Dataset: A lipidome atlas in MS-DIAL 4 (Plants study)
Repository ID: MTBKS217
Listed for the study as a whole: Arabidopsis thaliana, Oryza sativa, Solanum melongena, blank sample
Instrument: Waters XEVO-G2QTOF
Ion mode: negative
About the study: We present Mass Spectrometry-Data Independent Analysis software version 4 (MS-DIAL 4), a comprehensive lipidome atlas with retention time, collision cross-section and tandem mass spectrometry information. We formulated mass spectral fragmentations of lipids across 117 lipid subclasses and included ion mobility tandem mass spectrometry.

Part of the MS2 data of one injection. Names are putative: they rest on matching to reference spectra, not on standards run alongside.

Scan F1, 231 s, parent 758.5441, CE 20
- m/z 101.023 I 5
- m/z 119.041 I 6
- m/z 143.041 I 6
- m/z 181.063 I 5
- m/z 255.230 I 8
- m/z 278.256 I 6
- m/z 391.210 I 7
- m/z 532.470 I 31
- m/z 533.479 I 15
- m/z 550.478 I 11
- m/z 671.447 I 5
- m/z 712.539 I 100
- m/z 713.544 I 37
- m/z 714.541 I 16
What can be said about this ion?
Ion formula C41H76NO11-; adduct and structure open. Class: Sphingolipids.
Annotated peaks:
- 101.023: C4H5O3-
- 391.210: C22H31O6-
- 533.479: C31H65O6-
- 550.478: C38H62O2-•
- 712.539: C40H74NO9- (CH2O2 lost)

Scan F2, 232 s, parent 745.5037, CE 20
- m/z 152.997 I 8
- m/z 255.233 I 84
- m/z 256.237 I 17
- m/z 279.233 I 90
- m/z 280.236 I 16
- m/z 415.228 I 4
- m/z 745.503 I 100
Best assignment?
Likely formula C40H75O10P ([M-H]-, ion C40H74O10P-). Class: Glycerophospholipids.
Annotated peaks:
- 255.233: C16H31O2-
- 279.233: C18H31O2-
- 745.503: C40H74O10P- (precursor)

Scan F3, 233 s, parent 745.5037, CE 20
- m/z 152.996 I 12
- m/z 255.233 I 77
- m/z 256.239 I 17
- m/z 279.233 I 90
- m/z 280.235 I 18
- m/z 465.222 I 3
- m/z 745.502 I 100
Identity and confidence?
phosphatidylglycerol (or its isomer BMP); PG 16:0_18:2; C40H75O10P; [M-H]-.
Annotated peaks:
- 152.996: C3H6O5P-
- 255.233: C16H31O2-
- 279.233: C18H31O2-
- 745.502: C40H74O10P- (precursor)

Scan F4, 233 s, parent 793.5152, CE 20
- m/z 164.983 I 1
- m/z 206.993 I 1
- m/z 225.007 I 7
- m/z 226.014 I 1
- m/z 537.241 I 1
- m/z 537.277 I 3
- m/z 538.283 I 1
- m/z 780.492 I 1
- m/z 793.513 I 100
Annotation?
SQDG 32:0, C41H78O12S, [M-H]-; sulfoquinovosyldiacylglycerol by its class-specific fragments.
Annotated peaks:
- 225.007: C6H9O7S-
- 537.277: C25H45O10S-
- 793.513: C41H77O12S- (precursor)

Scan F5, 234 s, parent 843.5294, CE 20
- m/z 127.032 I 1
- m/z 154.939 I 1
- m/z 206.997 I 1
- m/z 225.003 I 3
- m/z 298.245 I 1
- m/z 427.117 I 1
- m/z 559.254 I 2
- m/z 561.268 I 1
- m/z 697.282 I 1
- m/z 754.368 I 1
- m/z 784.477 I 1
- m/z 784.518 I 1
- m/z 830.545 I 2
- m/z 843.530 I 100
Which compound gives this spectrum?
No confident match or formula.

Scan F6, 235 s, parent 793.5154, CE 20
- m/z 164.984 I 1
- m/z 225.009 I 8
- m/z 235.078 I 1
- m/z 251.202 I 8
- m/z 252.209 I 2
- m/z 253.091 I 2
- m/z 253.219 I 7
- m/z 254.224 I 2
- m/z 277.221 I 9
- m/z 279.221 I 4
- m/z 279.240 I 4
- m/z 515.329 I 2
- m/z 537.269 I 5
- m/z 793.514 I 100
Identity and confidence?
sulfoquinovosyldiacylglycerol; SQDG 32:0; C41H78O12S; [M-H]-.
Annotated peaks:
- 225.009: C6H9O7S-
- 251.202: C16H27O2-
- 253.091: C13H17O3S-
- 253.219: C16H29O2-
- 277.221: C15H33O2S-
- 793.514: C41H77O12S- (precursor)

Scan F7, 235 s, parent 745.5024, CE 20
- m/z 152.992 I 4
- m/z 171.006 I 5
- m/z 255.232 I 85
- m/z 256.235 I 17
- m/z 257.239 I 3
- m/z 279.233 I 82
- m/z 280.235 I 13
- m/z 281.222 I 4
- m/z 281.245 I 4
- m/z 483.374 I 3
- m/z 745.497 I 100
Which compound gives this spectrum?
Likely formula C40H75O10P ([M-H]-, ion C40H74O10P-).
Annotated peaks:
- 171.006: C3H8O6P-
- 255.232: C16H31O2-
- 279.233: C18H31O2-
- 745.497: C40H74O10P- (precursor)

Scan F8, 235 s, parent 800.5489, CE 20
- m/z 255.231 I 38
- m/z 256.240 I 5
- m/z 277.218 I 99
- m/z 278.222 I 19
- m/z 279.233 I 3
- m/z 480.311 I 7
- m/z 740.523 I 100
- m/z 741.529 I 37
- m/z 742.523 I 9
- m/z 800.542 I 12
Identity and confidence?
Head-group and chain ions give phosphatidylcholine: PC 16:0_18:3, C42H78NO8P, [M+HCOO]-.
Annotated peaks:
- 255.231: C16H31O2-
- 277.218: C18H29O2-
- 480.311: C23H47NO7P-
- 740.523: C41H75NO8P- (C2H4O2 lost)
- 800.542: C43H79NO10P- (precursor)

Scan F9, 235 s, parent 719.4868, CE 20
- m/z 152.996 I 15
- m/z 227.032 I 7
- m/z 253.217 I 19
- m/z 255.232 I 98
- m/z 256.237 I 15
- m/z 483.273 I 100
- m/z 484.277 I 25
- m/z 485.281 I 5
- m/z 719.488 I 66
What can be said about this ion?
Head-group and chain ions give phosphatidylglycerol (or its isomer BMP): PG 16:0_16:1, C38H73O10P, [M-H]-.
Annotated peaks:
- 152.996: C3H6O5P-
- 227.032: C6H12O7P-
- 253.217: C16H29O2-
- 255.232: C16H31O2-
- 483.273: C22H44O9P-
- 719.488: C38H72O10P- (precursor)

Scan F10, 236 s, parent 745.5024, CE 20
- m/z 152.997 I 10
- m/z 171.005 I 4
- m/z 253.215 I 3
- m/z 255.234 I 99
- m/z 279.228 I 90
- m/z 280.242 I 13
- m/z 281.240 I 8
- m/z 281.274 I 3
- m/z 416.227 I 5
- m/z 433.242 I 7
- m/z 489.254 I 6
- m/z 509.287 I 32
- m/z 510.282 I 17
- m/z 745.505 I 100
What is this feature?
Likely formula C40H75O10P ([M-H]-, ion C40H74O10P-).
Annotated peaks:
- 171.005: C3H8O6P-
- 255.234: C16H31O2-
- 509.287: C24H46O9P-
- 745.505: C40H74O10P- (precursor)

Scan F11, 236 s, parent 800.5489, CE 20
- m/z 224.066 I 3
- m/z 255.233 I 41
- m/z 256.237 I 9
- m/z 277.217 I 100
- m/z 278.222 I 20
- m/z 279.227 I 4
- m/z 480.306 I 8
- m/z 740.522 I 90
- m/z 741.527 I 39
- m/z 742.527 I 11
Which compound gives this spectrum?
Head-group and chain ions give phosphatidylcholine: PC 16:0_18:3, C42H78NO8P, [M+HCOO]-.
Annotated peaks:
- 255.233: C16H31O2-
- 277.217: C18H29O2-
- 480.306: C23H47NO7P-
- 740.522: C41H75NO8P- (C2H4O2 lost)

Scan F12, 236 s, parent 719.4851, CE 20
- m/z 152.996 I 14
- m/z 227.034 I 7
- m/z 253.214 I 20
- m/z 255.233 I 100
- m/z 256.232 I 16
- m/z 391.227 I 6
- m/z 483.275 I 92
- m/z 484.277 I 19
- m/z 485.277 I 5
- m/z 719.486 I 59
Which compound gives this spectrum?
Likely formula C38H73O10P ([M-H]-, ion C38H72O10P-).
Annotated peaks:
- 152.996: C3H6O5P-
- 227.034: C13H7O4-
- 255.233: C16H31O2-
- 483.275: C22H44O9P-
- 719.486: C38H72O10P- (precursor)

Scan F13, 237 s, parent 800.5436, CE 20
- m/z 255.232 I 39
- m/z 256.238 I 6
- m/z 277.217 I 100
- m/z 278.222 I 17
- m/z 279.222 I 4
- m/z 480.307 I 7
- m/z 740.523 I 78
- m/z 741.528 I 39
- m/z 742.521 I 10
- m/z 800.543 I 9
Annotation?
Level 3: PC 16:0_18:3 | C42H78NO8P | [M+HCOO]-.
Annotated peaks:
- 255.232: C16H31O2-
- 277.217: C18H29O2-
- 480.307: C23H47NO7P-
- 740.523: C41H75NO8P- (C2H4O2 lost)
- 741.528: C41H76NO8P-•
- 800.543: C43H79NO10P- (precursor)

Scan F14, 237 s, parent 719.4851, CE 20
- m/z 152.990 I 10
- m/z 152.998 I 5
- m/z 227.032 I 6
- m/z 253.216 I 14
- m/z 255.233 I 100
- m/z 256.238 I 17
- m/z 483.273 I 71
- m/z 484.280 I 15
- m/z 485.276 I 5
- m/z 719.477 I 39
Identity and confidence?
Likely formula C38H73O10P ([M-H]-, ion C38H72O10P-). Class: Glycerophospholipids.
Annotated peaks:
- 227.032: C6H12O7P-
- 253.216: C16H29O2-
- 255.233: C16H31O2-
- 483.273: C22H44O9P-

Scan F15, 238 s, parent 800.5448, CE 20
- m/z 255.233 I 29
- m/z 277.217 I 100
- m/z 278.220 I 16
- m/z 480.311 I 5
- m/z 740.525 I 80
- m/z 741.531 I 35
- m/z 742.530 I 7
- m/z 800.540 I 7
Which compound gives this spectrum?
[M+HCOO]- of PC 16:0_18:3, C42H78NO8P (rule-based lipid annotation).
Annotated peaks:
- 255.233: C16H31O2-
- 277.217: C18H29O2-
- 480.311: C23H47NO7P-
- 740.525: C41H75NO8P- (C2H4O2 lost)
- 741.531: C41H76NO8P-•
- 800.540: C43H79NO10P- (precursor)

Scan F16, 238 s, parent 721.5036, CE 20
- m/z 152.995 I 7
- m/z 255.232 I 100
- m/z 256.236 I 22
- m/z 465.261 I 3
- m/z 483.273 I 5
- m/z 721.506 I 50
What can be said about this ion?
[M-H]- of PG 16:0_16:0, C38H75O10P (rule-based lipid annotation).
Annotated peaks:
- 152.995: C3H6O5P-
- 255.232: C16H31O2-
- 483.273: C22H44O9P-
- 721.506: C38H74O10P- (precursor)

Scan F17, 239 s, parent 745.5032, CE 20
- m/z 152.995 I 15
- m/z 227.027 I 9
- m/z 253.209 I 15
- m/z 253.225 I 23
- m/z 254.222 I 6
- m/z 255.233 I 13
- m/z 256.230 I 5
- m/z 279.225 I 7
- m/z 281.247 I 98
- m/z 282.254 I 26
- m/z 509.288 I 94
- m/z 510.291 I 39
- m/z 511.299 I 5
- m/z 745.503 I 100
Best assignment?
Ion formula probably C40H74O10P-.
Annotated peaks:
- 152.995: C3H6O5P-
- 255.233: C16H31O2-
- 281.247: C18H33O2-
- 509.288: C24H46O9P-
- 745.503: C40H74O10P- (precursor)

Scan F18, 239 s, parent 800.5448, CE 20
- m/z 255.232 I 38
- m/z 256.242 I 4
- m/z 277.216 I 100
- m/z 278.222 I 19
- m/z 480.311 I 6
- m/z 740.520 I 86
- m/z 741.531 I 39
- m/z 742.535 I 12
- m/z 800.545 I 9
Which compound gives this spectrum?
PC 16:0_18:3, C42H78NO8P, [M+HCOO]-; phosphatidylcholine by its class-specific fragments.
Annotated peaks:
- 255.232: C16H31O2-
- 277.216: C18H29O2-
- 480.311: C23H47NO7P-
- 740.520: C41H75NO8P- (C2H4O2 lost)
- 741.531: C41H76NO8P-•
- 800.545: C43H79NO10P- (precursor)

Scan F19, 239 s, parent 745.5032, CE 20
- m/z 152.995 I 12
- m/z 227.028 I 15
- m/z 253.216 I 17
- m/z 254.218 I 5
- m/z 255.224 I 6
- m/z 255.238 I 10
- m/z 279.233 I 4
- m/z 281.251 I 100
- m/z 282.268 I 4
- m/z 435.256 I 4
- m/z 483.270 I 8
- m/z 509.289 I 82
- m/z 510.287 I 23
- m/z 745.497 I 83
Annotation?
phosphatidylglycerol (or its isomer BMP); PG 16:1_18:1; C40H75O10P; [M-H]-. Chain lengths come from the fragments; sn-positions and double-bond positions are open.
Annotated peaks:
- 253.216: C16H29O2-
- 279.233: C18H31O2-
- 483.270: C22H44O9P-
- 509.289: C24H46O9P-
- 745.497: C40H74O10P- (precursor)

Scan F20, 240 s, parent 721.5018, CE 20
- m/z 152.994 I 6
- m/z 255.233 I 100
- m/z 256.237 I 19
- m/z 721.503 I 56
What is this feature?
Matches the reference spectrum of PG 16:0_16:0: C38H75O10P, ion [M-H]-.
Annotated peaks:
- 255.233: C16H31O2-
- 721.503: C38H74O10P- (precursor)

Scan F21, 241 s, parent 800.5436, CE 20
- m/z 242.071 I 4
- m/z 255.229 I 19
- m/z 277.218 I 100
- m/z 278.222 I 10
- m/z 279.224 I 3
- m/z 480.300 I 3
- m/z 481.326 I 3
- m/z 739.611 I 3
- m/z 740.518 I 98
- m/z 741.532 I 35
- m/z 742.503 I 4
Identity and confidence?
C42H78NO8P, seen as [M+HCOO]-: PC 34:3.
Annotated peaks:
- 277.218: C18H29O2-

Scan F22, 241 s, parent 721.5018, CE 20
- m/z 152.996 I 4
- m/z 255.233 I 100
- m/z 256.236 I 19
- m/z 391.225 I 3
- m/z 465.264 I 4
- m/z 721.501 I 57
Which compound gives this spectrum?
[M-H]- of PG 16:0_16:0, C38H75O10P (rule-based lipid annotation).
Annotated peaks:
- 255.233: C16H31O2-
- 465.264: C22H42O8P-
- 721.501: C38H74O10P- (precursor)

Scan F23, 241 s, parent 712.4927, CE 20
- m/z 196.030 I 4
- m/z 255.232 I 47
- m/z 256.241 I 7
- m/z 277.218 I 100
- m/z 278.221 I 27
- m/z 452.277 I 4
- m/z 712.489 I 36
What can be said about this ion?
Likely formula C39H72NO8P ([M-H]-, ion C39H71NO8P-). Class: Glycerophospholipids.
Annotated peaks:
- 255.232: C16H31O2-
- 277.218: C18H29O2-
- 452.277: C21H43NO7P-
- 712.489: C39H71NO8P- (precursor)

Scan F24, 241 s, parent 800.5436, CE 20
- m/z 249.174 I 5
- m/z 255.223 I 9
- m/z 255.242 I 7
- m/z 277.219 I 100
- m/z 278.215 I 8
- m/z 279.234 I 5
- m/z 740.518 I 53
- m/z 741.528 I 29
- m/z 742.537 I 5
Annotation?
Likely formula C42H78NO8P ([M+HCOO]-, ion C43H79NO10P-).
Annotated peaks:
- 279.234: C18H31O2-
- 740.518: C41H75NO8P- (C2H4O2 lost)
- 741.528: C41H76NO8P-•
- 742.537: C41H77NO8P- (C2H2O2 lost)

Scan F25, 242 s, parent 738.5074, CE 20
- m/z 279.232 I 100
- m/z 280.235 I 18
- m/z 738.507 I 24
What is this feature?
phosphatidylethanolamine; PE 18:2_18:2; C41H74NO8P; [M-H]-.
Annotated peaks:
- 279.232: C18H31O2-
- 738.507: C41H73NO8P- (precursor)

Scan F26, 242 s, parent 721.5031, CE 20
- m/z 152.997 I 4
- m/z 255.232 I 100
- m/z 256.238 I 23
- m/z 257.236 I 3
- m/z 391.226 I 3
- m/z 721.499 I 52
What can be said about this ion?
Fragments are those of a phosphatidylglycerol (or its isomer BMP). Mass fits PG 16:0_16:0, C38H75O10P, as [M-H]-.
Annotated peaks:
- 152.997: C3H6O5P-
- 255.232: C16H31O2-
- 721.499: C38H74O10P- (precursor)

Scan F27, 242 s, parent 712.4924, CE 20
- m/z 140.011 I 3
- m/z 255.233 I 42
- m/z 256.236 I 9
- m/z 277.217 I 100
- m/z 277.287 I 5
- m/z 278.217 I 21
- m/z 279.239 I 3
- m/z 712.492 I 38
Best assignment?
Level 3: PE 16:0_18:3 | C39H72NO8P | [M-H]-.
Annotated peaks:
- 255.233: C16H31O2-
- 277.217: C18H29O2-
- 712.492: C39H71NO8P- (precursor)

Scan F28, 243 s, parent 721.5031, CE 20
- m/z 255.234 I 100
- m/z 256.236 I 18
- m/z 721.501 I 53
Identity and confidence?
Lipid: PG 16:0_16:0 (C38H75O10P, [M-H]-).
Annotated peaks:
- 255.234: C16H31O2-
- 721.501: C38H74O10P- (precursor)

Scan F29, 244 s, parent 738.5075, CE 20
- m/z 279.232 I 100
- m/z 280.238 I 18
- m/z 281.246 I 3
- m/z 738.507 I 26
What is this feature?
[M-H]- of PE 18:2_18:2, C41H74NO8P (rule-based lipid annotation).
Annotated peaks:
- 279.232: C18H31O2-
- 738.507: C41H73NO8P- (precursor)

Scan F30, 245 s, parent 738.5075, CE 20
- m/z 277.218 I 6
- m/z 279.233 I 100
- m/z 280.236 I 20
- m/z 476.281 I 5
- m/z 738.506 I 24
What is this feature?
Level 3: PE 18:2_18:2 | C41H74NO8P | [M-H]-.
Annotated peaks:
- 277.218: C18H29O2-
- 279.233: C18H31O2-
- 476.281: C23H43NO7P-
- 738.506: C41H73NO8P- (precursor)

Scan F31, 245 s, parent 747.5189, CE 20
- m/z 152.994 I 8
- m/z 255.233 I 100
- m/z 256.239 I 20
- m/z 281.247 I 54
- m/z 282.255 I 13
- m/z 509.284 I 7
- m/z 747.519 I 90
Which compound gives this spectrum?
Head-group and chain ions give phosphatidylglycerol (or its isomer BMP): PG 16:0_18:1, C40H77O10P, [M-H]-.
Annotated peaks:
- 255.233: C16H31O2-
- 281.247: C18H33O2-
- 747.519: C40H76O10P- (precursor)

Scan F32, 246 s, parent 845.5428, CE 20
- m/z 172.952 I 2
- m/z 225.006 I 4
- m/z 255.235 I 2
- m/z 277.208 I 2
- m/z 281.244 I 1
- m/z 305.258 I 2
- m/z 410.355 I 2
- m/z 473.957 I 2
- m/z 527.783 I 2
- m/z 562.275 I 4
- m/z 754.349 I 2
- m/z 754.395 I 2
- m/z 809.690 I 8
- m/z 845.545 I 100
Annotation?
Lipid: SQDG 36:2 (C45H82O12S, [M-H]-).
Annotated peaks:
- 225.006: C6H9O7S-
- 410.355: C29H46O-•
- 845.545: C45H81O12S- (precursor)

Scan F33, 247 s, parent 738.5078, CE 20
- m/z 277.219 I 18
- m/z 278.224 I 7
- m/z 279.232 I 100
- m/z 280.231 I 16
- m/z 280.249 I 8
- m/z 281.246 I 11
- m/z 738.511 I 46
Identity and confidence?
Likely formula C41H74NO8P ([M-H]-, ion C41H73NO8P-).
Annotated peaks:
- 279.232: C18H31O2-
- 738.511: C41H73NO8P- (precursor)
